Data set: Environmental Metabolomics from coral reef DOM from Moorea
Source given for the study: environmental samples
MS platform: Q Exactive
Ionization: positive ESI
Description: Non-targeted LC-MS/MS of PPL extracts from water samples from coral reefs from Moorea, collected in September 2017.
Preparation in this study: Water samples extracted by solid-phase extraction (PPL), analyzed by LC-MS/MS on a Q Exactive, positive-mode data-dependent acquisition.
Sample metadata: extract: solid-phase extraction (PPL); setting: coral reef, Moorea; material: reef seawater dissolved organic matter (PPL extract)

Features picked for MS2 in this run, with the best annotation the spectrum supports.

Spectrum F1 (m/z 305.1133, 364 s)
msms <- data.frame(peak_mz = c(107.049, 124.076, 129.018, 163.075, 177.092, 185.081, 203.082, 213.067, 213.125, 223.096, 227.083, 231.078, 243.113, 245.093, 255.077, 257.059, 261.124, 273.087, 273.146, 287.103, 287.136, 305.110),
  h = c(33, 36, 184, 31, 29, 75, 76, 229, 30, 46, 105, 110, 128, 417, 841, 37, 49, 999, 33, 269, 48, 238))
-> C15H17N2O5+; most likely C15H16N2O5 as [M+H]+. No structure assigned. Estimated probability 0.83.
Peak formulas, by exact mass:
129.018: C5H5O4+
185.081: C9H13O4+
203.082: C11H11N2O2+
213.067: C12H9N2O2+
223.096: C12H15O4+
231.078: C12H11N2O3+
243.113: C14H15N2O2+
245.093: C13H13N2O3+
255.077: C14H11N2O3+
261.124: C14H17N2O3+
273.087: C14H13N2O4+
287.103: C15H15N2O4+

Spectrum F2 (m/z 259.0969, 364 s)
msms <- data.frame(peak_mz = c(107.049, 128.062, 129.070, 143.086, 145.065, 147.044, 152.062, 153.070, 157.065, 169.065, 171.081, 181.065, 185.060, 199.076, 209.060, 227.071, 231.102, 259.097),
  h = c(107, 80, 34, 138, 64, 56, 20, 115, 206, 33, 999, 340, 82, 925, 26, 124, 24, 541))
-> The ion is C15H15O4+. Estimated probability 1.00.
Peak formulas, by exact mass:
107.049: C7H7O+
143.086: C11H11+
145.065: C10H9O+
147.044: C9H7O2+
153.070: C12H9+
157.065: C11H9O+
171.081: C12H11O+
181.065: C13H9O+
185.060: C12H9O2+
199.076: C13H11O2+
227.071: C14H11O3+
259.097: C15H15O4+ (precursor)

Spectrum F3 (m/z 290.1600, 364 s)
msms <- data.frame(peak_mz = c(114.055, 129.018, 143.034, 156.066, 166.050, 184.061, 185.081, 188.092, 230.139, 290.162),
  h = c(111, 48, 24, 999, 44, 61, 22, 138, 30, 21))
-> C13H24NO6+; most likely C13H23NO6 as [M+H]+. No structure assigned. Estimated probability 0.95.
Peak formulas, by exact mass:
114.055: C5H8NO2+
129.018: C5H5O4+
156.066: C7H10NO3+
188.092: C8H14NO4+
290.162: C13H24NO6+ (precursor)

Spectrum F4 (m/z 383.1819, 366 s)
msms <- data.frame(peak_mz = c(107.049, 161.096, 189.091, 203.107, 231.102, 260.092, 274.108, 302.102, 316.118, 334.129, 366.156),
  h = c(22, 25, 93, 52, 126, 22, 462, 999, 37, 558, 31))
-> C18H27N2O7+; most likely C18H23NO7 as [M+NH4]+. No structure assigned. Estimated probability 0.97.
Peak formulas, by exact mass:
189.091: C12H13O2+
203.107: C13H15O2+
231.102: C14H15O3+
274.108: C15H16NO4+
302.102: C16H16NO5+
334.129: C17H20NO6+

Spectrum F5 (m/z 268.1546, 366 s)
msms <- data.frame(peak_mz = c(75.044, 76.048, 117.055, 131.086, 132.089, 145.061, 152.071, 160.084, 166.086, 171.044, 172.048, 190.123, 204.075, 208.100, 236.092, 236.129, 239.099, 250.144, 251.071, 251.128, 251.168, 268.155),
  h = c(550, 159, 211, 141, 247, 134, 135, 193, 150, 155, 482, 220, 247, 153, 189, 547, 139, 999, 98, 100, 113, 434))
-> The ion is C14H22NO4+. Estimated probability 0.98.
Peak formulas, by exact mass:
75.044: C3H7O2+
117.055: C5H9O3+
131.086: C10H11+
152.071: C8H10NO2+
166.086: C9H12NO2+
190.123: C12H16NO+
236.129: C13H18NO3+
250.144: C14H20NO3+
251.128: C14H19O4+
268.155: C14H22NO4+ (precursor)
Ranked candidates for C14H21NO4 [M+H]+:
Aspersitin, CCC(C)C(=O)C1=C(N)C(C)(O)C(=O)C(C)=C1OC (0.19)
CCCC(=N)C1=C(O)CC(C)(C)C(C(=O)OC)C1=O (0.04)
other (0.77)

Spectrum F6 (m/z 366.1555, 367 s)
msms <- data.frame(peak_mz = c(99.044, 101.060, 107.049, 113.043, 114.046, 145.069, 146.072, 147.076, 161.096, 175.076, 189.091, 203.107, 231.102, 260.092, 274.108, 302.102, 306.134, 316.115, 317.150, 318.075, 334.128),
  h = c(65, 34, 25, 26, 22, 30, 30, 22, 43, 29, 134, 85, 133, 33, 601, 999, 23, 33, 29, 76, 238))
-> C18H24NO7+; most likely C18H23NO7 as [M+H]+. No structure assigned. Estimated probability 0.91.
Peak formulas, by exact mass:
99.044: C5H7O2+
161.096: C11H13O+
189.091: C12H13O2+
203.107: C13H15O2+
231.102: C14H15O3+
274.108: C15H16NO4+
302.102: C16H16NO5+
334.128: C17H20NO6+

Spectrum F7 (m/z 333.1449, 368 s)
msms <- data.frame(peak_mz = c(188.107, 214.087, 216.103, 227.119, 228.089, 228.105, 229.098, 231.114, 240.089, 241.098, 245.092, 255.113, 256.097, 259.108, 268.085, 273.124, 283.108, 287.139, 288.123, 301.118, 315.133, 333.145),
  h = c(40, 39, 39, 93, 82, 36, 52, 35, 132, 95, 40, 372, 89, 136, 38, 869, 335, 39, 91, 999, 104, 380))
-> C17H21N2O5+; most likely C17H20N2O5 as [M+H]+. No structure assigned. Estimated probability 0.87.
Peak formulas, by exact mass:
188.107: C12H14NO+
227.119: C14H15N2O+
229.098: C13H13N2O2+
240.089: C14H12N2O2+•
241.098: C14H13N2O2+
255.113: C15H15N2O2+
256.097: C15H14NO3+
259.108: C14H15N2O3+
273.124: C15H17N2O3+
283.108: C16H15N2O3+
288.123: C16H18NO4+
301.118: C16H17N2O4+
333.145: C17H21N2O5+ (precursor)

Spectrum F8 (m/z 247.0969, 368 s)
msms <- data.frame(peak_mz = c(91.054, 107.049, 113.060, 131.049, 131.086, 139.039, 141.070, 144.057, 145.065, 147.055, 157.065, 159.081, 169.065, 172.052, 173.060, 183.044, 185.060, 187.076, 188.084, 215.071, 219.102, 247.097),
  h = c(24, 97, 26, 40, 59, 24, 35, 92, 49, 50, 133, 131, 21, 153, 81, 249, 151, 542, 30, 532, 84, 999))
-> The ion is C14H15O4+. Estimated probability 1.00.
Peak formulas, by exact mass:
91.054: C7H7+
107.049: C7H7O+
113.060: C6H9O2+
131.049: C9H7O+
131.086: C10H11+
139.039: C7H7O3+
141.070: C11H9+
144.057: C10H8O+•
145.065: C10H9O+
157.065: C11H9O+
159.081: C11H11O+
172.052: C11H8O2+•
173.060: C11H9O2+
183.044: C12H7O2+
185.060: C12H9O2+
187.076: C12H11O2+
215.071: C13H11O3+
219.102: C13H15O3+
247.097: C14H15O4+ (precursor)

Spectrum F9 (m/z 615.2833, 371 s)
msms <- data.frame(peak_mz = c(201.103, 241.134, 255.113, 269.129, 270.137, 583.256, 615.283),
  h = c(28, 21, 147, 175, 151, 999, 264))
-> C34H39N4O7+; most likely C34H38N4O7 as [M+H]+. No structure assigned. Likely class: Tetrapyrroles and derivatives. Estimated probability 0.97.
Peak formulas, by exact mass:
255.113: C15H15N2O2+
269.129: C16H17N2O2+
270.137: C16H18N2O2+•
583.256: C33H35N4O6+
615.283: C34H39N4O7+ (precursor)

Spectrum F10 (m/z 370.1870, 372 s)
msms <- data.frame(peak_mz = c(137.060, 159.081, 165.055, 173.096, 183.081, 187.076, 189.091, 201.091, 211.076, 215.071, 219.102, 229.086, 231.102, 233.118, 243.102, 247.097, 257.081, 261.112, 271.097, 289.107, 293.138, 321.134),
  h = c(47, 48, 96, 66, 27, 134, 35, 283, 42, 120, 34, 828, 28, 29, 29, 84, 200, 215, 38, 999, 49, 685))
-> C18H28NO7+; most likely C18H24O7 as [M+NH4]+. No structure assigned. Estimated probability 0.99.
Peak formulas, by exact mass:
137.060: C8H9O2+
159.081: C11H11O+
165.055: C9H9O3+
173.096: C12H13O+
187.076: C12H11O2+
201.091: C13H13O2+
257.081: C15H13O4+
261.112: C15H17O4+
289.107: C16H17O5+
293.138: C16H21O5+
321.134: C17H21O6+

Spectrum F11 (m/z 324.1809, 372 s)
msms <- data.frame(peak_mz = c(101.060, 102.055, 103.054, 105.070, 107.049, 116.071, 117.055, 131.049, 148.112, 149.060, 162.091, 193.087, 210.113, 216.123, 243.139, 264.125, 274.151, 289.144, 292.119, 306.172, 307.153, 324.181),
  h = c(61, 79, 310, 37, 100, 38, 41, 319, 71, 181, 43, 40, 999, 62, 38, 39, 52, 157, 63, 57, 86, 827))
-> The ion is C17H26NO5+. Estimated probability 0.99.
Peak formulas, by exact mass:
101.060: C5H9O2+
102.055: C4H8NO2+
103.054: C8H7+
107.049: C7H7O+
117.055: C5H9O3+
131.049: C9H7O+
148.112: C10H14N+
149.060: C9H9O2+
162.091: C10H12NO+
193.087: C11H13O3+
210.113: C11H16NO3+
216.123: C10H18NO4+
289.144: C17H21O4+
324.181: C17H26NO5+ (precursor)

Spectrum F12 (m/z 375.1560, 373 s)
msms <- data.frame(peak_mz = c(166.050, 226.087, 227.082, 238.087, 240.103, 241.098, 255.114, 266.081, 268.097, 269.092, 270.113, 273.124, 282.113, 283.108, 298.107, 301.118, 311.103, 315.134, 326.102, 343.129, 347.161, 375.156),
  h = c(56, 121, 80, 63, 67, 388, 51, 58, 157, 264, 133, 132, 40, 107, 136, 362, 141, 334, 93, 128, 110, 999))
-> C19H23N2O6+; most likely C19H22N2O6 as [M+H]+. No structure assigned. Estimated probability 0.92.
Peak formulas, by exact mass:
166.050: C8H8NO3+
226.087: C14H12NO2+
227.082: C13H11N2O2+
238.087: C15H12NO2+
240.103: C15H14NO2+
241.098: C14H13N2O2+
255.114: C15H15N2O2+
266.081: C16H12NO3+
268.097: C16H14NO3+
269.092: C15H13N2O3+
270.113: C16H16NO3+
273.124: C15H17N2O3+
282.113: C17H16NO3+
283.108: C16H15N2O3+
298.107: C17H16NO4+
301.118: C16H17N2O4+
311.103: C17H15N2O4+
315.134: C17H19N2O4+
326.102: C18H16NO5+
343.129: C18H19N2O5+
347.161: C18H23N2O5+
375.156: C19H23N2O6+ (precursor)

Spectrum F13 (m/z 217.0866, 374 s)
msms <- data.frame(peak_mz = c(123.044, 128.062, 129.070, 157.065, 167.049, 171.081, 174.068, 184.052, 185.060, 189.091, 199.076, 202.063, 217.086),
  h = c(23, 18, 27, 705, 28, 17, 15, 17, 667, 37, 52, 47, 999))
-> The ion is C13H13O3+. Estimated probability 1.00.
Peak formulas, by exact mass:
157.065: C11H9O+
185.060: C12H9O2+
189.091: C12H13O2+
199.076: C13H11O2+
217.086: C13H13O3+ (precursor)

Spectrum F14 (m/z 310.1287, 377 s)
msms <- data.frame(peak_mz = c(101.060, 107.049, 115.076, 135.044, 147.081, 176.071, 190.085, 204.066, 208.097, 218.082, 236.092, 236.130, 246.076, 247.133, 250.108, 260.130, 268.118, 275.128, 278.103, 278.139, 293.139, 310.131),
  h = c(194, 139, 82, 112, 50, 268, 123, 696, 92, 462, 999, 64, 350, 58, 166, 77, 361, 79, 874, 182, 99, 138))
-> The ion is C15H20NO6+. Estimated probability 1.00.
Peak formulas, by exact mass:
101.060: C5H9O2+
107.049: C7H7O+
115.076: C6H11O2+
135.044: C8H7O2+
147.081: C10H11O+
176.071: C10H10NO2+
204.066: C11H10NO3+
208.097: C11H14NO3+
218.082: C12H12NO3+
236.092: C12H14NO4+
246.076: C13H12NO4+
250.108: C13H16NO4+
268.118: C13H18NO5+
278.103: C14H16NO5+
310.131: C15H20NO6+ (precursor)

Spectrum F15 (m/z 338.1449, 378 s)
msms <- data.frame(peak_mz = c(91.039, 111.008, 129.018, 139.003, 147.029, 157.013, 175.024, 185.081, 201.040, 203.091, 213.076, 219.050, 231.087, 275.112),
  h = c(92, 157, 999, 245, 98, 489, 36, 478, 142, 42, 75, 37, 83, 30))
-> C13H24NO9+; most likely C13H20O9 as [M+NH4]+. No structure assigned. Likely class: Carboxylic acids and derivatives. Estimated probability 0.99.
Peak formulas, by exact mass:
91.039: C3H7O3+
111.008: C5H3O3+
129.018: C5H5O4+
147.029: C5H7O5+
157.013: C6H5O5+
185.081: C9H13O4+
203.091: C9H15O5+
213.076: C10H13O5+
231.087: C10H15O6+

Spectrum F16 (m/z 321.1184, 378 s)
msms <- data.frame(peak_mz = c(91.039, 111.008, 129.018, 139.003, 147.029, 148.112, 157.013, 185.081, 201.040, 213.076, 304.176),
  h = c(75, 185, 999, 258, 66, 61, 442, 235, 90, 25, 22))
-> C13H21O9+; most likely C13H20O9 as [M+H]+. No structure assigned. Estimated probability 0.97.
Peak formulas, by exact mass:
91.039: C3H7O3+
111.008: C5H3O3+
129.018: C5H5O4+
147.029: C5H7O5+
157.013: C6H5O5+
185.081: C9H13O4+
201.040: C8H9O6+

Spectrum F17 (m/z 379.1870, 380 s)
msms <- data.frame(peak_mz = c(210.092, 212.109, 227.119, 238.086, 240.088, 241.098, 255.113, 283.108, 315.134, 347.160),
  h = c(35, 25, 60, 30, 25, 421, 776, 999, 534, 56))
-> No annotation.

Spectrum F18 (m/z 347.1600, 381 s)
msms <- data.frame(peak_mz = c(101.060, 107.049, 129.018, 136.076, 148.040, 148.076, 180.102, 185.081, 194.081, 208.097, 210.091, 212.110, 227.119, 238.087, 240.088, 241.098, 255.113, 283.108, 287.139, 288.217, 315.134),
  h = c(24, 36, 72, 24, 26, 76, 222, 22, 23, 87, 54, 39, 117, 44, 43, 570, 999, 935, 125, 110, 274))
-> C18H23N2O5+; most likely C18H22N2O5 as [M+H]+. No structure assigned. Estimated probability 0.94.
Peak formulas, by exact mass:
129.018: C5H5O4+
148.076: C9H10NO+
180.102: C10H14NO2+
208.097: C11H14NO3+
210.091: C14H12NO+
227.119: C14H15N2O+
238.087: C15H12NO2+
241.098: C14H13N2O2+
255.113: C15H15N2O2+
283.108: C16H15N2O3+
287.139: C16H19N2O3+
315.134: C17H19N2O4+

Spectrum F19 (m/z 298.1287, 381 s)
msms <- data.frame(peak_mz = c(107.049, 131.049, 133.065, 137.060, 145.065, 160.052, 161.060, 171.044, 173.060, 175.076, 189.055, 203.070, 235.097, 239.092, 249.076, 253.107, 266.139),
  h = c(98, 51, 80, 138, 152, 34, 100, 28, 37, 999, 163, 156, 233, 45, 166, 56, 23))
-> The ion is C14H20NO6+. Estimated probability 1.00.
Peak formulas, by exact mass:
107.049: C7H7O+
131.049: C9H7O+
133.065: C9H9O+
137.060: C8H9O2+
145.065: C10H9O+
161.060: C10H9O2+
175.076: C11H11O2+
189.055: C11H9O3+
203.070: C12H11O3+
235.097: C13H15O4+
239.092: C12H15O5+
249.076: C13H13O5+
253.107: C13H17O5+

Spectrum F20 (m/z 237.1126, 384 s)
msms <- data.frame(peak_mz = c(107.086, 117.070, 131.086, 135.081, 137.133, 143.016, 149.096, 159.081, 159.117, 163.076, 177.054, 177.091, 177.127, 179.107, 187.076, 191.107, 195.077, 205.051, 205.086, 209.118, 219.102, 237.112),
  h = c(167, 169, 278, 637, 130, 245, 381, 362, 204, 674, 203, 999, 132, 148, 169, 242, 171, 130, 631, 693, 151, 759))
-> The ion is C13H17O4+. Estimated probability 0.99.
Peak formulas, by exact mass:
107.086: C8H11+
117.070: C9H9+
131.086: C10H11+
135.081: C9H11O+
137.133: C10H17+
149.096: C10H13O+
159.081: C11H11O+
159.117: C12H15+
163.076: C10H11O2+
177.054: C10H9O3+
177.091: C11H13O2+
179.107: C11H15O2+
187.076: C12H11O2+
191.107: C12H15O2+
205.086: C12H13O3+
209.118: C12H17O3+
219.102: C13H15O3+
237.112: C13H17O4+ (precursor)
